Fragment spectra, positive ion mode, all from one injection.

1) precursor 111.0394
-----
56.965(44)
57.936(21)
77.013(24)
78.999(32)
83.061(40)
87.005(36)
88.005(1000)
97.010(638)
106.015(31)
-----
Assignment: No confident match or formula. It comes off at 1.6 min.

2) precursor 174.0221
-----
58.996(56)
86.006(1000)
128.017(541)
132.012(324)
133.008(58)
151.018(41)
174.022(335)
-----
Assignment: Ion C6H8NO3S+, likely [M+H]+ of C6H7NO3S; structure open. It comes off at 1.7 min.
Candidates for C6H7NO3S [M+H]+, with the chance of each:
- CC(=O)C1=NC(C(=O)O)CS1 (in silico): 21%
- 7-oxo-4-thia-1-azabicyclo[3.2.0]heptane-2-carboxylic acid, O=C(O)C1CSC2CC(=O)N21: 7%
- something else: 72%
Fragment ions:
- 174.022 = C6H8NO3S+ precursor
- 132.012 = C4H6NO2S+
- 128.017 = C5H6NOS+
- 86.006 = C3H4NS+
- 58.996 = C2H3S+

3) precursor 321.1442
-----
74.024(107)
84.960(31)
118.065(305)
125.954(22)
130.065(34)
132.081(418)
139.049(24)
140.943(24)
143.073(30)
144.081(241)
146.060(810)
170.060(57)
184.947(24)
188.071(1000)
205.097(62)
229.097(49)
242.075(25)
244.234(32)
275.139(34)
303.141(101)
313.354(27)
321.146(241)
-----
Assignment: Ion C16H21N2O5+, likely [M+H]+ of C16H20N2O5; structure open. Class: Carboxylic acids and derivatives. It comes off at 1.9 min.
Fragment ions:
- 321.146 = C16H21N2O5+ precursor
- 229.097 = C13H13N2O2+
- 205.097 = C11H13N2O2+
- 188.071 = C11H10NO2+
- 170.060 = C11H8NO+
- 146.060 = C9H8NO+
- 144.081 = C10H10N+
- 132.081 = C9H10N+
- 118.065 = C8H8N+
- 74.024 = C2H4NO2+

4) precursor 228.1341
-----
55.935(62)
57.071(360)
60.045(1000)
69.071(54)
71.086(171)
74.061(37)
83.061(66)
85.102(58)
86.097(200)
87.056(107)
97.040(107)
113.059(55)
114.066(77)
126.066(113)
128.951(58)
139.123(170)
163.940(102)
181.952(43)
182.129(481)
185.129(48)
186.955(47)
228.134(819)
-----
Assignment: Ion C10H18N3O3+, likely [M+H]+ of C10H17N3O3; structure open. Class: Carboxylic acids and derivatives. It comes off at 2.1 min.
Fragment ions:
- 228.134 = C10H18N3O3+ precursor
- 185.129 = C9H17N2O2+
- 182.129 = C9H16N3O+
- 139.123 = C8H15N2+
- 126.066 = C5H8N3O+
- 114.066 = C4H8N3O+
- 97.040 = C4H5N2O+
- 87.056 = C3H7N2O+
- 86.097 = C5H12N+
- 85.102 = C6H13+
- 83.061 = C4H7N2+
- 71.086 = C5H11+
- 69.071 = C5H9+
- 60.045 = C2H6NO+
- 57.071 = C4H9+

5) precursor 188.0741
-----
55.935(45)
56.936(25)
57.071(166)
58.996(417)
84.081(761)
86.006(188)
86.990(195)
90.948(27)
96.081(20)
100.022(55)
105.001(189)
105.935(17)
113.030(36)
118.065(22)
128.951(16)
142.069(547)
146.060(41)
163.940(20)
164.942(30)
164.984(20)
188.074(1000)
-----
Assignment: Ion C8H14NO2S+, likely [M+H]+ of C8H13NO2S; structure open. Class: Carboxylic acids and derivatives. It comes off at 2.2 min.
Candidates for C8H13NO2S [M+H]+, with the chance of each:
- 2-butan-2-yl-4,5-dihydro-1,3-thiazole-4-carboxylic acid, CCC(C)C1=NC(C(=O)O)CS1: 34%
- CCCCC1=NC(C(=O)O)CS1 (in silico): 11%
- something else: 55%
Fragment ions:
- 188.074 = C8H14NO2S+ precursor
- 142.069 = C7H12NS+
- 105.001 = C3H5O2S+
- 100.022 = C4H6NS+
- 86.990 = C3H3OS+
- 86.006 = C3H4NS+
- 84.081 = C5H10N+
- 58.996 = C2H3S+
- 57.071 = C4H9+

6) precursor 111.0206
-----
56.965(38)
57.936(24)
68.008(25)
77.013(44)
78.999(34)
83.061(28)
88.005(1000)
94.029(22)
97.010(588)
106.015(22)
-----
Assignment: No annotation. It comes off at 2.4 min.

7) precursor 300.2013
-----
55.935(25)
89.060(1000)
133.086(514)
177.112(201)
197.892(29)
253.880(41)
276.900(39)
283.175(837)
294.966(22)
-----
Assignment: C12H26O7, seen as [M+NH4]+; assigned to Hexaethylene glycol, OCCOCCOCCOCCOCCOCCO. Class: Organooxygen compounds. It comes off at 2.4 min.
Candidates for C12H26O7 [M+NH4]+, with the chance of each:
- Hexaethylene glycol, OCCOCCOCCOCCOCCOCCO: 93%
- something else: 7%
Fragment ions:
- 283.175 = C12H27O7+
- 133.086 = C6H13O3+ (piece *CCOCCOCCO)
- 89.060 = C4H9O2+ (piece *CCOCCO)

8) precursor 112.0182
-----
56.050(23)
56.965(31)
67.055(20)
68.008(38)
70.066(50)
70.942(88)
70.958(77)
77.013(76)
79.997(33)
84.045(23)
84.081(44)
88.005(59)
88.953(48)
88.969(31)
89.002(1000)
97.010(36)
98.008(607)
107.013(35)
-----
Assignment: Unassigned. It comes off at 2.4 min.

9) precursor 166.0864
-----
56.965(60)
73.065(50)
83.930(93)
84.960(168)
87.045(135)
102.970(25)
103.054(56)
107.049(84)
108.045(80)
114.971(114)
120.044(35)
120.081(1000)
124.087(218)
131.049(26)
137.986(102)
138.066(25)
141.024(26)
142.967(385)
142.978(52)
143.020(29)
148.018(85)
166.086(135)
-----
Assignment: Ion C9H12NO2+, likely [M+H]+ of C9H11NO2; structure open. It comes off at 2.4 min.
Candidates, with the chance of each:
- Cinnamic acid, O=C(O)C=Cc1ccccc1 as [M+NH4]+: 15%
- Phenylalanine, NC(Cc1ccccc1)C(=O)O as [M+H]+: 11%
- something else: 74%
Fragment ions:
- 166.086 = C9H12NO2+ precursor
- 120.081 = C8H10N+
- 108.045 = C6H6NO+
- 107.049 = C7H7O+
- 103.054 = C8H7+
- 87.045 = C4H7O2+
- 73.065 = C4H9O+

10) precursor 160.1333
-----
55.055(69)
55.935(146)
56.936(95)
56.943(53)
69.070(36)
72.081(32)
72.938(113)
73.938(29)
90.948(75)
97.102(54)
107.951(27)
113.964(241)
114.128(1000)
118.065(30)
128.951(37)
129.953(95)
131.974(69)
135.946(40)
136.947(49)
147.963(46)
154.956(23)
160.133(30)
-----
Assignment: Composition C8H18NO2+; not identified further. Class: Carboxylic acids and derivatives. It comes off at 2.4 min.
Fragment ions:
- 160.133 = C8H18NO2+ precursor
- 114.128 = C7H16N+
- 97.102 = C7H13+
- 55.055 = C4H7+

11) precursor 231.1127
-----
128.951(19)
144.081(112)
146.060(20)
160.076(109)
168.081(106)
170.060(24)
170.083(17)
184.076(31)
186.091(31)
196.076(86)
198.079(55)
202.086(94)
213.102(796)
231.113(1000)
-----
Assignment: Composition C13H15N2O2+; not identified further. It comes off at 2.5 min.
Candidates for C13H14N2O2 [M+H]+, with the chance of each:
- N-[2-(1H-indol-3-yl)ethyl]-2-oxopropanamide, CC(=O)C(=O)NCCc1c[nH]c2ccccc12: 21%
- something else: 79%
Fragment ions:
- 231.113 = C13H15N2O2+ precursor
- 213.102 = C13H13N2O+
- 202.086 = C12H12NO2+
- 196.076 = C13H10NO+
- 168.081 = C12H10N+
- 160.076 = C10H10NO+
- 144.081 = C10H10N+

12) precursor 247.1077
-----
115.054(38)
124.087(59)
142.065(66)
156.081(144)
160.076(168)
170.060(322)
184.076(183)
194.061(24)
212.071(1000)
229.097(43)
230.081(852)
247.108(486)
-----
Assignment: Composition C13H15N2O3+; not identified further. It comes off at 2.6 min.
Fragment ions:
- 247.108 = C13H15N2O3+ precursor
- 230.081 = C13H12NO3+
- 229.097 = C13H13N2O2+
- 212.071 = C13H10NO2+
- 184.076 = C12H10NO+
- 170.060 = C11H8NO+
- 160.076 = C10H10NO+
- 156.081 = C11H10N+
- 142.065 = C10H8N+

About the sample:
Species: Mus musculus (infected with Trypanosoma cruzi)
Instrument: Q Exactive
Latitude and longitude as deposited: 35.19 N, 97.44 W
Method: polar C18, positive mode, Q Exactive
Health: acute Chagas disease
Treatment: carnitine
Extract: methanol (100%)
Material: blood plasma
Study: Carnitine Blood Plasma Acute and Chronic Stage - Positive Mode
